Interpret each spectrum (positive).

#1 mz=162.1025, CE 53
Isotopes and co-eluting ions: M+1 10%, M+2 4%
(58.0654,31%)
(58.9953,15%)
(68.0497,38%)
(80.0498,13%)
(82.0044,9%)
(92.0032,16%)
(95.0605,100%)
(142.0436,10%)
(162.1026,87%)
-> Ion C9H12N3+, likely [M+H]+ of C9H11N3; structure open. Estimated probability 0.98. tR 350 s.
Possible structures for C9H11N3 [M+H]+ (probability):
  5-(2-pyrrol-1-ylethyl)-1H-imidazole, c1ccn(CCc2cnc[nH]2)c1, p=45%
  something else, p=55%
Annotated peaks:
  m/z 58.0654 C3H8N+
  m/z 68.0497 C4H6N+
  m/z 80.0498 C5H6N+
  m/z 95.0605 C5H7N2+
  m/z 162.1026 precursor

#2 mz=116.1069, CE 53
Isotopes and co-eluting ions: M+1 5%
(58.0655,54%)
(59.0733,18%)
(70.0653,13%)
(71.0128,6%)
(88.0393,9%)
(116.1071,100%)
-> Composition C6H14NO+; not identified further. Estimated probability 1.00. tR 353 s.
Annotated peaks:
  m/z 58.0655 C3H8N+
  m/z 70.0653 C4H8N+
  m/z 116.1071 precursor

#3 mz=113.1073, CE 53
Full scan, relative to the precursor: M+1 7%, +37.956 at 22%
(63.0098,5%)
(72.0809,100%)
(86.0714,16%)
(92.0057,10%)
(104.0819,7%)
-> Composition C6H13N2+; not identified further. Estimated probability 1.00. tR 354 s.
Annotated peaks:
  m/z 72.0809 C4H10N+

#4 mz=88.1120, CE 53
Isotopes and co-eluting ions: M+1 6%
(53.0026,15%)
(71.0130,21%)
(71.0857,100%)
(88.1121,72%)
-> Composition C5H14N+; not identified further. Estimated probability 0.93. tR 356 s.
Annotated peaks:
  m/z 71.0857 C5H11+
  m/z 88.1121 precursor

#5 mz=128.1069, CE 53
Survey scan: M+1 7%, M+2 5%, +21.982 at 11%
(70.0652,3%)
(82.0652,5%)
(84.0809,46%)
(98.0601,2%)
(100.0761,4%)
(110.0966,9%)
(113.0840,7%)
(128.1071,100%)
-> Composition C7H14NO+; not identified further. Estimated probability 0.99. tR 356 s.
Annotated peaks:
  m/z 70.0652 C4H8N+
  m/z 82.0652 C5H8N+
  m/z 84.0809 C5H10N+
  m/z 98.0601 C5H8NO+
  m/z 100.0761 C5H10NO+
  m/z 110.0966 C7H12N+
  m/z 128.1071 precursor

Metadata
Source: Mus musculus
Instrument: Thermo Q Exactive Orbitrap
Run details: treatment: vehicle (saline); material: duodenum intestinal content; time: 4 h after injection; treatment group: Vehicle; sample source: Intestinal content
Data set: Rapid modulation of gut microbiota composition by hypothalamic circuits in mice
